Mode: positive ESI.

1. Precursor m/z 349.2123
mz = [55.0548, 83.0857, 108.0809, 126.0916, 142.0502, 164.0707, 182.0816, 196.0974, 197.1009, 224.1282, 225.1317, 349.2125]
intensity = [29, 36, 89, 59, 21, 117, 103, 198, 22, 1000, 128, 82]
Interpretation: Ion formula probably C19H29N2O4+. Another ion of the same compound would help confirm this. Estimated probability 0.61. Observed at 200 s.
Annotated peaks: 349.2125 = C19H29N2O4+ precursor; 224.1282 = C12H18NO3+; 196.0974 = C10H14NO3+; 182.0816 = C9H12NO3+; 164.0707 = C9H10NO2+; 126.0916 = C7H12NO+; 108.0809 = C7H10N+

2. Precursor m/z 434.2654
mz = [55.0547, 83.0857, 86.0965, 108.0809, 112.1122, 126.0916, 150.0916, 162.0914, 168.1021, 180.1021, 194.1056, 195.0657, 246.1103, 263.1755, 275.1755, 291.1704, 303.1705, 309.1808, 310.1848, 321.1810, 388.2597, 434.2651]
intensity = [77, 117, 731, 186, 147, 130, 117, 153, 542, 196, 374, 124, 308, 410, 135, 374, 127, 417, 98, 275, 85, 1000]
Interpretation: Composition C23H36N3O5+; not identified further. Estimated probability 0.98. Observed at 195 s.
Annotated peaks: 434.2651 = C23H36N3O5+ precursor; 388.2597 = C22H34N3O3+ loss of CH2O2; 321.1810 = C17H25N2O4+; 309.1808 = C16H25N2O4+; 303.1705 = C17H23N2O3+; 291.1704 = C16H23N2O3+; 275.1755 = C16H23N2O2+; 263.1755 = C15H23N2O2+; 195.0657 = C10H11O4+; 194.1056 = C10H14N2O2+•; 180.1021 = C10H14NO2+; 168.1021 = C9H14NO2+; 162.0914 = C10H12NO+; 150.0916 = C9H12NO+; 126.0916 = C7H12NO+; 112.1122 = C7H14N+; 108.0809 = C7H10N+; 86.0965 = C5H12N+; 83.0857 = C6H11+; 55.0547 = C4H7+

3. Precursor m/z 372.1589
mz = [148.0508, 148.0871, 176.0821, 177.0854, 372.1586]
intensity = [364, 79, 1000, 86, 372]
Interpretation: Trazodone, O=c1n(CCCN2CCN(c3cccc(Cl)c3)CC2)nc2ccccn12; C19H22ClN5O, [M+H]+. No standard was run. Likely class: Diazinanes. Estimated probability 1.00. Observed at 189 s.
Chance of each structure for C19H22ClN5O [M+H]+: Trazodone, O=c1n(CCCN2CCN(c3cccc(Cl)c3)CC2)nc2ccccn12 100%; something else 0%
Annotated peaks: 372.1586 = C19H23ClN5O+ precursor; 176.0821 = C9H10N3O+ (*CCCn1nc2ccccn2c1=O); 148.0871 = C8H10N3+; 148.0508 = C7H6N3O+ (*Cn1nc2ccccn2c1=O)

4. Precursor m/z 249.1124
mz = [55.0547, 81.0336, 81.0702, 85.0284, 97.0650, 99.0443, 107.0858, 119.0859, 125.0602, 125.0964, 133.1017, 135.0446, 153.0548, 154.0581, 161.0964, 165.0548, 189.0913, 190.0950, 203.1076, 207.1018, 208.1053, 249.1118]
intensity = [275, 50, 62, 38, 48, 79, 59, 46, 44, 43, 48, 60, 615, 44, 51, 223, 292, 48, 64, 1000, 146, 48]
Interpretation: Composition C14H17O4+; not identified further. Estimated probability 1.00. Observed at 196 s.
Annotated peaks: 249.1118 = C14H17O4+ precursor; 207.1018 = C12H15O3+ loss of C2H2O; 203.1076 = C13H15O2+ loss of CH2O2; 189.0913 = C12H13O2+ loss of C2H4O2; 165.0548 = C9H9O3+ loss of C5H8O; 161.0964 = C11H13O+ loss of C3H4O3; 153.0548 = C8H9O3+ loss of C6H8O; 135.0446 = C8H7O2+; 133.1017 = C10H13+; 125.0964 = C8H13O+; 125.0602 = C7H9O2+; 119.0859 = C9H11+; 107.0858 = C8H11+; 99.0443 = C5H7O2+; 97.0650 = C6H9O+; 81.0702 = C6H9+; 81.0336 = C5H5O+; 55.0547 = C4H7+

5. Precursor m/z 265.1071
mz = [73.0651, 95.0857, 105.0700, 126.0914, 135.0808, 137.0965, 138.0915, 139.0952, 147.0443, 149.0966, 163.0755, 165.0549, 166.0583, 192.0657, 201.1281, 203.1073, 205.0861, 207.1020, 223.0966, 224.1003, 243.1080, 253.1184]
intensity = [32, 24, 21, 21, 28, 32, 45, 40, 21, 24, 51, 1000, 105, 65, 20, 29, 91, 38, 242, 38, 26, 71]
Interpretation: Composition C14H17O5+; not identified further. Estimated probability 0.95. Observed at 201 s.
Annotated peaks: 223.0966 = C12H15O4+ loss of C2H2O; 205.0861 = C12H13O3+ loss of C2H4O2; 165.0549 = C9H9O3+; 163.0755 = C10H11O2+

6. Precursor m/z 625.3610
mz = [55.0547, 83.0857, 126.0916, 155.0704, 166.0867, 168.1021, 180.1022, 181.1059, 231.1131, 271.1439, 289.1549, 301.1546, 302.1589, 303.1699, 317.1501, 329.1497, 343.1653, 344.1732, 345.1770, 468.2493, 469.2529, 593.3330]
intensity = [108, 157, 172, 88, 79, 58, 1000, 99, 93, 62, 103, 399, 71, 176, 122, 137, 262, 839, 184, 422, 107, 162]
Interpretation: Likely formula C34H48N4O7 ([M+H]+, ion C34H49N4O7+). Likely class: Tetrapyrroles and derivatives. Estimated probability 0.92. Observed at 202 s.
Annotated peaks: 593.3330 = C33H45N4O6+ loss of CH4O; 468.2493 = C26H34N3O5+; 344.1732 = C19H24N2O4+•; 343.1653 = C19H23N2O4+; 329.1497 = C18H21N2O4+; 317.1501 = C17H21N2O4+; 303.1699 = C17H23N2O3+; 301.1546 = C17H21N2O3+; 289.1549 = C16H21N2O3+; 271.1439 = C16H19N2O2+; 231.1131 = C13H15N2O2+; 180.1022 = C10H14NO2+; 168.1021 = C9H14NO2+; 166.0867 = C9H12NO2+; 155.0704 = C8H11O3+; 126.0916 = C7H12NO+; 83.0857 = C6H11+; 55.0547 = C4H7+

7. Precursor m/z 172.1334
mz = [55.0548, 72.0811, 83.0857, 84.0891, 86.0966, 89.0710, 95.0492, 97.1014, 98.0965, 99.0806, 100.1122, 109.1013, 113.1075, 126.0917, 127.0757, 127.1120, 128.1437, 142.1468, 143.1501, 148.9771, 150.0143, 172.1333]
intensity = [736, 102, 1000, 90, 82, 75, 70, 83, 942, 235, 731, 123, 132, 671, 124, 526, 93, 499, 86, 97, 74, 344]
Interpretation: Likely formula C9H17NO2 ([M+H]+, ion C9H18NO2+). Estimated probability 0.81. Observed at 184 s.
Annotated peaks: 172.1333 = C9H18NO2+ precursor; 128.1437 = C8H18N+ loss of CO2; 127.1120 = C8H15O+ loss of CH3NO; 127.0757 = C7H11O2+ loss of C2H7N; 126.0917 = C7H12NO+ loss of C2H6O; 109.1013 = C8H13+ loss of CH5NO2; 100.1122 = C6H14N+ loss of C3H4O2; 99.0806 = C6H11O+ loss of C3H7NO; 98.0965 = C6H12N+ loss of C3H6O2; 97.1014 = C7H13+ loss of C2H5NO2; 95.0492 = C6H7O+ loss of C3H11NO; 86.0966 = C5H12N+ loss of C4H6O2; 83.0857 = C6H11+ loss of C3H7NO2; 72.0811 = C4H10N+; 55.0548 = C4H7+

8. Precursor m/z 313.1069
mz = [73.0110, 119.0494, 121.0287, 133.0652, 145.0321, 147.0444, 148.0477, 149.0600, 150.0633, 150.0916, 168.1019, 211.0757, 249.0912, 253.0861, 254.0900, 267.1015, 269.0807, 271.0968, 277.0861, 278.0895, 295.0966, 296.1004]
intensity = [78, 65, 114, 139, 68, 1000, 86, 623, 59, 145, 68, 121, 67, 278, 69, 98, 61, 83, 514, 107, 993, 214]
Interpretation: Composition C18H17O5+; not identified further. Estimated probability 1.00. Observed at 180 s.
Annotated peaks: 295.0966 = C18H15O4+ loss of H2O; 277.0861 = C18H13O3+ loss of 2 H2O; 271.0968 = C16H15O4+ loss of C2H2O; 269.0807 = C16H13O4+ loss of C2H4O; 267.1015 = C17H15O3+ loss of CH2O2; 253.0861 = C16H13O3+ loss of C2H4O2; 249.0912 = C17H13O2+ loss of CH2O2 + H2O; 211.0757 = C14H11O2+; 149.0600 = C9H9O2+; 147.0444 = C9H7O2+; 133.0652 = C9H9O+; 121.0287 = C7H5O2+; 119.0494 = C8H7O+

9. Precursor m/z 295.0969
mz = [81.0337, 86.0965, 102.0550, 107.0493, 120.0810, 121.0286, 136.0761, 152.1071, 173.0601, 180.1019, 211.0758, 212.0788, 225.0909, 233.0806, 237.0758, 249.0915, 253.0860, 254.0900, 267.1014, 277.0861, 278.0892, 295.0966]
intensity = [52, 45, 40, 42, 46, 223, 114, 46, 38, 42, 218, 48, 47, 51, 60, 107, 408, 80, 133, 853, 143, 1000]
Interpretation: Composition C18H15O4+; not identified further. Estimated probability 1.00. Observed at 180 s.
Annotated peaks: 295.0966 = C18H15O4+ precursor; 277.0861 = C18H13O3+ loss of H2O; 267.1014 = C17H15O3+ loss of CO; 253.0860 = C16H13O3+ loss of C2H2O; 249.0915 = C17H13O2+ loss of CH2O2; 225.0909 = C15H13O2+ loss of C3H2O2; 211.0758 = C14H11O2+ loss of C4H4O2; 173.0601 = C11H9O2+; 121.0286 = C7H5O2+; 107.0493 = C7H7O+; 81.0337 = C5H5O+

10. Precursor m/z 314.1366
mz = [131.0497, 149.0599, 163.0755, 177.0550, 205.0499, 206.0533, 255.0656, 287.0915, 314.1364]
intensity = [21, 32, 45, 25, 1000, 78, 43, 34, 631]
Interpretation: Composition C16H21NNaO4+; not identified further. Another ion of the same compound would help confirm this. Estimated probability 0.98. Observed at 194 s.
Annotated peaks: 314.1364 = C16H21NNaO4+ precursor; 205.0499 = C11H9O4+; 163.0755 = C10H11O2+

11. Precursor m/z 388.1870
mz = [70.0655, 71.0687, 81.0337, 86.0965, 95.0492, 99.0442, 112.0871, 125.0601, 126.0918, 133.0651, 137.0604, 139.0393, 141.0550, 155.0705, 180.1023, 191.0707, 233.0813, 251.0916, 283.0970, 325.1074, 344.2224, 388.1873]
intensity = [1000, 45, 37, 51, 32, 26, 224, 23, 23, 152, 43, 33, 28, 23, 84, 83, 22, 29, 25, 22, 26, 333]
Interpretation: Formula only (level 4): C20H25N3O5, [M+H]+. Observed at 184 s.
Annotated peaks: 388.1873 = C20H26N3O5+ precursor; 191.0707 = C11H11O3+; 180.1023 = C10H14NO2+; 137.0604 = C8H9O2+; 133.0651 = C9H9O+; 112.0871 = C5H10N3+; 86.0965 = C5H12N+; 70.0655 = C4H8N+

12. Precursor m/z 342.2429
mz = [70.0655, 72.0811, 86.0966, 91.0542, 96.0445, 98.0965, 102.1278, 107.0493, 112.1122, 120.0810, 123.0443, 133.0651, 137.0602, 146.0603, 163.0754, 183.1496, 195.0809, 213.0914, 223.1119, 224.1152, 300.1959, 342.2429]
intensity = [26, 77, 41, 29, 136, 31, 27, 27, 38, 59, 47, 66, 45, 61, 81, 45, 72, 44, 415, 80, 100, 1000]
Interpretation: Tentative: Desfesoterodine (C22H31NO2, [M+H]+), CC(C)N(CCC(c1ccccc1)c1cc(CO)ccc1O)C(C)C, or a close isomer. Class: Benzenoids > Benzene and substituted derivatives. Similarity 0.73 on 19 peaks. Observed at 182 s.
Annotated peaks: 342.2429 = C22H32NO2+ precursor; 300.1959 = C19H26NO2+ loss of C3H6; 213.0914 = C14H13O2+; 163.0754 = C10H11O2+; 137.0602 = C8H9O2+; 133.0651 = C9H9O+; 107.0493 = C7H7O+; 102.1278 = C6H16N+; 91.0542 = C7H7+; 86.0966 = C5H12N+; 72.0811 = C4H10N+; 70.0655 = C4H8N+

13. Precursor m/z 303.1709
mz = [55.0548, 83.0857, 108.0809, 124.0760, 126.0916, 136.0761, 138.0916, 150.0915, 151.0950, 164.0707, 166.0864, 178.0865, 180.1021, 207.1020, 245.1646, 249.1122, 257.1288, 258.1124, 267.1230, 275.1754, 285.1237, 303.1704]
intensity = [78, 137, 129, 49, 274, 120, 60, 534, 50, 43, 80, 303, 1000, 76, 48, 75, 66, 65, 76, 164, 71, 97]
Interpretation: Composition C17H23N2O3+; not identified further. Estimated probability 0.98. Observed at 198 s.
Annotated peaks: 303.1704 = C17H23N2O3+ precursor; 275.1754 = C16H23N2O2+ loss of CO; 258.1124 = C15H16NO3+ loss of C2H7N; 257.1288 = C15H17N2O2+ loss of C2H6O; 245.1646 = C15H21N2O+ loss of C2H2O2; 207.1020 = C12H15O3+ loss of C5H8N2; 180.1021 = C10H14NO2+; 178.0865 = C10H12NO2+; 166.0864 = C9H12NO2+; 164.0707 = C9H10NO2+; 150.0915 = C9H12NO+; 138.0916 = C8H12NO+; 136.0761 = C8H10NO+; 126.0916 = C7H12NO+; 124.0760 = C7H10NO+; 108.0809 = C7H10N+; 83.0857 = C6H11+; 55.0548 = C4H7+

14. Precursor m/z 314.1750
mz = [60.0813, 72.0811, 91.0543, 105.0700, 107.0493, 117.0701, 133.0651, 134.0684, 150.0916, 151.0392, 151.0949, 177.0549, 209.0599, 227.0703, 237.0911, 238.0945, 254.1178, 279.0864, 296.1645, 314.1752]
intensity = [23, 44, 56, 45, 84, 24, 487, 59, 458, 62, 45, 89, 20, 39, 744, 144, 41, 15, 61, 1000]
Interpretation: Composition C19H24NO3+; not identified further. Likely class: Benzene and substituted derivatives. Estimated probability 1.00. Observed at 175 s.
Annotated peaks: 314.1752 = C19H24NO3+ precursor; 296.1645 = C19H22NO2+ loss of H2O; 254.1178 = C16H16NO2+ loss of C3H8O; 237.0911 = C16H13O2+ loss of C3H11NO; 227.0703 = C14H11O3+ loss of C5H13N; 177.0549 = C10H9O3+; 151.0392 = C8H7O3+; 150.0916 = C9H12NO+; 133.0651 = C9H9O+; 107.0493 = C7H7O+; 105.0700 = C8H9+; 91.0543 = C7H7+; 72.0811 = C4H10N+

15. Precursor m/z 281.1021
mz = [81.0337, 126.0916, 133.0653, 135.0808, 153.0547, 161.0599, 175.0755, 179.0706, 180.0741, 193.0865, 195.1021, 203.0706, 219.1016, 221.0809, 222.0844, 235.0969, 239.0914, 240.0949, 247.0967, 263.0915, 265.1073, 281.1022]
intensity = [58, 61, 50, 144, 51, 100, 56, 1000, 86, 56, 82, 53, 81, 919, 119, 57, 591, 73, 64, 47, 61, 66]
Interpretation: Likely formula C14H16O6 ([M+H]+, ion C14H17O6+). Estimated probability 0.85. Observed at 196 s.
Annotated peaks: 281.1022 = C14H17O6+ precursor; 263.0915 = C14H15O5+ loss of H2O; 239.0914 = C12H15O5+ loss of C2H2O; 235.0969 = C13H15O4+ loss of CH2O2; 221.0809 = C12H13O4+ loss of C2H4O2; 219.1016 = C13H15O3+ loss of CH2O3; 203.0706 = C12H11O3+ loss of C2H6O3; 195.1021 = C11H15O3+ loss of C3H2O3; 193.0865 = C11H13O3+ loss of C3H4O3; 179.0706 = C10H11O3+; 175.0755 = C11H11O2+; 161.0599 = C10H9O2+; 153.0547 = C8H9O3+; 135.0808 = C9H11O+; 133.0653 = C9H9O+; 81.0337 = C5H5O+

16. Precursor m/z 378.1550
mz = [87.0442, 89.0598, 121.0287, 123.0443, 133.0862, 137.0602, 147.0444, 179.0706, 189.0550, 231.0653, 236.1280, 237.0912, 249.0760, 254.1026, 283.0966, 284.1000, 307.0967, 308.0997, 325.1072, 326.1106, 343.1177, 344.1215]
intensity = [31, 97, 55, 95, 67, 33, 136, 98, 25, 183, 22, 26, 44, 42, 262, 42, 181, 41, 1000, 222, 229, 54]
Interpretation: Likely formula C19H20O7 ([M+NH4]+, ion C19H24NO7+). Estimated probability 0.94. Observed at 192 s.
Annotated peaks: 343.1177 = C19H19O6+ loss of H2O + NH3; 325.1072 = C19H17O5+ loss of 2 H2O + NH3; 307.0967 = C19H15O4+ loss of H9NO3; 283.0966 = C17H15O4+ loss of C2H9NO3; 254.1026 = C12H16NO5+; 249.0760 = C13H13O5+; 231.0653 = C13H11O4+; 179.0706 = C10H11O3+; 147.0444 = C9H7O2+; 133.0862 = C6H13O3+; 123.0443 = C7H7O2+; 121.0287 = C7H5O2+; 89.0598 = C4H9O2+

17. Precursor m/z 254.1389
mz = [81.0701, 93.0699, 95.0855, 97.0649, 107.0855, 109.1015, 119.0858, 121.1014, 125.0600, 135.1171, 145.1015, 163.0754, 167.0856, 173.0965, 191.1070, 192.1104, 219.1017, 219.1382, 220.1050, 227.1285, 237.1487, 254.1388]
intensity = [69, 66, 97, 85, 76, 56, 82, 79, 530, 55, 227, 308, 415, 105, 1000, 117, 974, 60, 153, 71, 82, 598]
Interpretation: Likely formula C13H16O4 ([M+NH4]+, ion C13H20NO4+). Estimated probability 0.95. Observed at 209 s.
Chance of each structure for C13H16O4 [M+NH4]+: Ibuprofen carboxy acid, CC(Cc1ccc(C(C)C(=O)O)cc1)C(=O)O 27%; CC(=CC1CC2CC1C1C(=O)OCC21)C(=O)O 9%; CC(=CC1CC2CC1C1COC(=O)C21)C(=O)O 7%; O=C1CCCC(=O)C1CC1C(=O)CCCC1=O 4%; something else 53%
Annotated peaks: 254.1388 = C13H20NO4+ precursor; 227.1285 = C12H19O4+ loss of HCN; 219.1017 = C13H15O3+ loss of H2O + NH3; 191.1070 = C12H15O2+ loss of CH5NO2; 173.0965 = C12H13O+ loss of CH7NO3; 163.0754 = C10H11O2+ loss of C3H9NO2; 145.1015 = C11H13+; 135.1171 = C10H15+; 125.0600 = C7H9O2+; 121.1014 = C9H13+; 119.0858 = C9H11+; 109.1015 = C8H13+; 107.0855 = C8H11+; 97.0649 = C6H9O+; 95.0855 = C7H11+; 93.0699 = C7H9+; 81.0701 = C6H9+

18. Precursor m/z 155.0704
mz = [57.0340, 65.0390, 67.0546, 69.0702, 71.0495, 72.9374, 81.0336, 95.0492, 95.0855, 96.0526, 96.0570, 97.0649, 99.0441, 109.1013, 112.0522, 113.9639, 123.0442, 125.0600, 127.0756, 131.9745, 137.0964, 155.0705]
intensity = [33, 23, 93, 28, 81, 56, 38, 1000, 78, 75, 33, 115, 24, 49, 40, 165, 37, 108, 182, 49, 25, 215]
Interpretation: Composition C8H11O3+; not identified further. Estimated probability 1.00. Observed at 206 s.
Annotated peaks: 155.0705 = C8H11O3+ precursor; 127.0756 = C7H11O2+ loss of CO; 125.0600 = C7H9O2+ loss of CH2O; 97.0649 = C6H9O+ loss of C2H2O2; 95.0492 = C6H7O+ loss of C2H4O2; 71.0495 = C4H7O+ loss of C4H4O2; 67.0546 = C5H7+ loss of C3H4O3

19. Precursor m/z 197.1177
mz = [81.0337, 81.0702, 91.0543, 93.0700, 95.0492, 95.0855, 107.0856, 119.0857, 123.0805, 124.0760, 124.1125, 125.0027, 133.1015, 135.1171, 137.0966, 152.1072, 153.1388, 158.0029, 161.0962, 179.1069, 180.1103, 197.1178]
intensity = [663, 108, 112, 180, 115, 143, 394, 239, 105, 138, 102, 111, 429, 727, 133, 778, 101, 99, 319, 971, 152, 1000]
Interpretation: Composition C11H17O3+; not identified further. Estimated probability 0.92. Observed at 171 s.
Chance of each structure for C11H16O3 [M+H]+: Loliolide, CC1(C)CC(O)CC2(C)OC(=O)C=C12 19%; something else 81%
Annotated peaks: 197.1178 = C11H17O3+ precursor; 179.1069 = C11H15O2+ loss of H2O; 161.0962 = C11H13O+ loss of 2 H2O; 137.0966 = C9H13O+ loss of C2H4O2; 135.1171 = C10H15+ loss of CH2O3; 133.1015 = C10H13+ loss of CH2O2 + H2O; 123.0805 = C8H11O+ loss of C3H6O2; 119.0857 = C9H11+ loss of C2H6O3; 107.0856 = C8H11+ loss of C3H6O3; 95.0855 = C7H11+; 95.0492 = C6H7O+; 93.0700 = C7H9+; 91.0543 = C7H7+; 81.0702 = C6H9+; 81.0337 = C5H5O+

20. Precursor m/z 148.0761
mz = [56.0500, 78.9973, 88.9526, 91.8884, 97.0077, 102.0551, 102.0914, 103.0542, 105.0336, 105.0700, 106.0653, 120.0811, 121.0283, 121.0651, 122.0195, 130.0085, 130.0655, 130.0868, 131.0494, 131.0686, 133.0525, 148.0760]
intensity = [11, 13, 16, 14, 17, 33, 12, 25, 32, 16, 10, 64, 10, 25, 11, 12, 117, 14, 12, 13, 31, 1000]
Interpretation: Likely formula C9H9NO ([M+H]+, ion C9H10NO+). Estimated probability 0.92. Observed at 182 s.
Chance of each structure for C9H9NO [M+H]+: 3-methyl-2-oxindole, CC1C(O)=Nc2ccccc21 12%; something else 88%
Annotated peaks: 148.0760 = C9H10NO+ precursor; 133.0525 = C8H7NO+•; 131.0494 = C9H7O+ loss of NH3; 130.0655 = C9H8N+ loss of H2O; 121.0651 = C8H9O+ loss of HCN; 120.0811 = C8H10N+ loss of CO; 106.0653 = C7H8N+ loss of C2H2O; 105.0700 = C8H9+ loss of HNCO; 105.0336 = C7H5O+ loss of C2H5N; 103.0542 = C8H7+ loss of CH3NO; 56.0500 = C3H6N+ loss of C6H4O

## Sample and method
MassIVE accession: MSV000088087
